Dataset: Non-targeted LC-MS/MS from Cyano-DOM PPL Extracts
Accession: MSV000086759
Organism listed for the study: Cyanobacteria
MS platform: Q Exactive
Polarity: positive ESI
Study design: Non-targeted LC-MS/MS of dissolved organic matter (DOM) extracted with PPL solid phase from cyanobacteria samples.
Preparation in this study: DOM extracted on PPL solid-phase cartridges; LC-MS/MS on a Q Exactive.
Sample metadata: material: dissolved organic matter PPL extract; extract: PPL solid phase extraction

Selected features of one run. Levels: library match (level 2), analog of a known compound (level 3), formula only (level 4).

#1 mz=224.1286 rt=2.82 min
strong (>30%): 224.1283 [C12H18NO3+ (precursor)] 165.0547 [C9H9O3+ loss of C3H9N]
medium (5-30%): 93.0702 [C7H9+] 159.9692 141.9587 121.0649 [C8H9O+] 113.9639 58.0654 [C3H8N+] 60.0810 [C3H10N+] 79.0544 [C6H7+]
Which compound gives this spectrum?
The ion is C12H18NO3+. Estimated probability 1.00.

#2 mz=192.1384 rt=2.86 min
strong (>30%): 192.1381 [C12H18NO+ (precursor)] 133.0648 [C9H9O+ loss of C3H9N]
medium (5-30%): 58.0653 [C3H8N+] 105.0702 [C8H9+ loss of C4H9NO]
weak (<5%): 174.0911
Annotation?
The ion is C12H18NO+. Estimated probability 0.91.
Possible structures for C12H18NO [M]+ (probability): (4-acetylphenyl)methyl-trimethylazanium, CC(=O)c1ccc(C[N+](C)(C)C)cc1, p=0.30; other, p=0.70

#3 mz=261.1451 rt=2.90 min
strong (>30%): 86.0966 [C5H12N+] 132.1019 [C6H14NO2+] 84.0446 [C4H6NO+] 261.1451 [C11H21N2O5+ (precursor)]
medium (5-30%): 198.1122 [C10H16NO3+ loss of CH5NO2] 130.0499 [C5H8NO3+] 244.1181 [C11H18NO5+ loss of NH3]
weak (<5%): 142.0500 [C6H8NO3+] 86.0601 [C4H8NO+] 170.1180 [C9H16NO2+ loss of C2H5NO3]
Annotation?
[M+H]+, C11H20N2O5, C(CC(C)C)(NC(=O)CCC(N)C(=O)O)C(=O)O, gamma-Glutamylleucine [level 2] Stereochemistry is not determined.

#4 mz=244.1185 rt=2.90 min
strong (>30%): 244.1183 [C11H18NO5+ (precursor)] 198.1122 [C10H16NO3+ loss of CH2O2] 226.0534 166.0320 169.0854 [C9H13O3+ loss of C2H5NO2] 226.1066 [C11H16NO4+ loss of H2O]
medium (5-30%): 179.0577 [C9H9NO3+•] 114.0555 [C5H8NO2+] 86.0967 [C5H12N+] 142.0499 [C6H8NO3+]
Which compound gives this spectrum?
The ion is C11H18NO5+. Likely class: Carboxylic acids and derivatives. Estimated probability 0.93.

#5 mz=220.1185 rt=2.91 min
strong (>30%): 203.0912 [C9H15O5+ loss of NH3] 185.0807 [C9H13O4+ loss of H2O + NH3] 139.0752 [C8H11O2+ loss of CH7NO3] 167.0702 [C9H11O3+ loss of 2 H2O + NH3]
medium (5-30%): 121.0649 [C8H9O+ loss of CH9NO4] 149.0597 [C9H9O2+ loss of H9NO3] 125.0597 [C7H9O2+ loss of C2H9NO3] 93.0701 [C7H9+] 167.1065 143.0702 [C7H11O3+ loss of C2H7NO2]
What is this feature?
The ion is C9H18NO5+. Estimated probability 1.00.

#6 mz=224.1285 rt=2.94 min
strong (>30%): 224.1282 [C12H18NO3+ (precursor)] 165.0545 [C9H9O3+ loss of C3H9N]
medium (5-30%): 159.9691 93.0701 [C7H9+] 141.9586 121.0649 [C8H9O+] 113.9638 58.0653 [C3H8N+] 60.0809 [C3H10N+] 91.0544 [C7H7+]
Which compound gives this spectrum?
The ion is C12H18NO3+. Estimated probability 1.00.

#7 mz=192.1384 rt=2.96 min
strong (>30%): 192.1381 [C12H18NO+ (precursor)] 133.0647 [C9H9O+ loss of C3H9N]
medium (5-30%): 58.0653 [C3H8N+] 105.0702 [C8H9+ loss of C4H9NO]
weak (<5%): 128.0192 174.0915
Annotation?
The ion is C12H18NO+. Estimated probability 0.91.
Possible structures for C12H18NO [M]+ (probability): (4-acetylphenyl)methyl-trimethylazanium, CC(=O)c1ccc(C[N+](C)(C)C)cc1, p=0.30; other, p=0.70

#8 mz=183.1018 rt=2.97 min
strong (>30%): 123.0805 [C8H11O+ loss of C2H4O2] 95.0857 [C7H11+ loss of C3H4O3]
medium (5-30%): 137.0959 [C9H13O+ loss of CH2O2] 183.1012 [C10H15O3+ (precursor)] 113.9638 119.0857 [C9H11+ loss of CH2O2 + H2O] 165.0909 [C10H13O2+ loss of H2O]
weak (<5%): 121.1013 159.9691 131.9742
What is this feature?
The ion is C10H15O3+. Estimated probability 1.00.

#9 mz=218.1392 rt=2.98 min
strong (>30%): 183.1015 [C10H15O3+ loss of H2O + NH3] 123.0805 [C8H11O+ loss of C2H9NO3] 127.0754 [C7H11O2+ loss of C3H9NO2]
medium (5-30%): 72.0808 155.0703 [C8H11O3+ loss of C2H9NO] 95.0858 [C7H11+] 113.0599 [C6H9O2+] 165.0910 [C10H13O2+ loss of 2 H2O + NH3] 201.1118 [C10H17O4+ loss of NH3] 141.0544 [C7H9O3+ loss of C3H11NO]
Identity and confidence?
The ion is C10H20NO4+. Estimated probability 1.00.

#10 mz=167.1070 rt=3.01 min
strong (>30%): 109.0651 [C7H9O+ loss of C3H6O] 167.1065 [C10H15O2+ (precursor)] 84.9599 107.0858 [C8H11+ loss of C2H4O2] 125.0962 [C8H13O+ loss of C2H2O] 149.0963 [C10H13O+ loss of H2O] 85.0649 [C5H9O+ loss of C5H6O]
medium (5-30%): 121.1013 [C9H13+ loss of CH2O2] 81.0700 [C6H9+ loss of C4H6O2] 93.0702 [C7H9+ loss of C3H6O2]
What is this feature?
The ion is C10H15O2+. Estimated probability 1.00.

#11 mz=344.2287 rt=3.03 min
strong (>30%): 89.0598 [C4H9O2+ from *CCOCCO] 133.0858 [C6H13O3+ from *CCOCCOCCO] 327.2013 [C14H31O8+ loss of NH3]
medium (5-30%): 177.1119 [C8H17O4+ from *CCOCCOCCOCCO]
weak (<5%): 87.0442 239.1488 283.1752 221.1385 107.0705 131.0702
Identity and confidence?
Best structure, with high confidence: heptaethylene glycol, OCCOCCOCCOCCOCCOCCOCCO (C14H30O8, [M+NH4]+). Estimated probability 0.96.
Possible structures for C14H30O8 [M+NH4]+ (probability): heptaethylene glycol, OCCOCCOCCOCCOCCOCCOCCO, p=0.96; other, p=0.04

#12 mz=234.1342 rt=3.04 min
strong (>30%): 217.1073 [C10H17O5+ loss of NH3] 199.0963 [C10H15O4+ loss of H2O + NH3] 175.0753 171.1016 [C9H15O3+ loss of CH5NO2]
medium (5-30%): 97.0651 [C6H9O+] 111.0806 [C7H11O+] 123.0805 [C8H11O+] 181.0857 [C10H13O3+ loss of 2 H2O + NH3] 173.0809 [C8H13O4+ loss of C2H7NO] 139.0753 [C8H11O2+ loss of C2H9NO3]
Best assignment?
The ion is C10H20NO5+. Estimated probability 1.00.
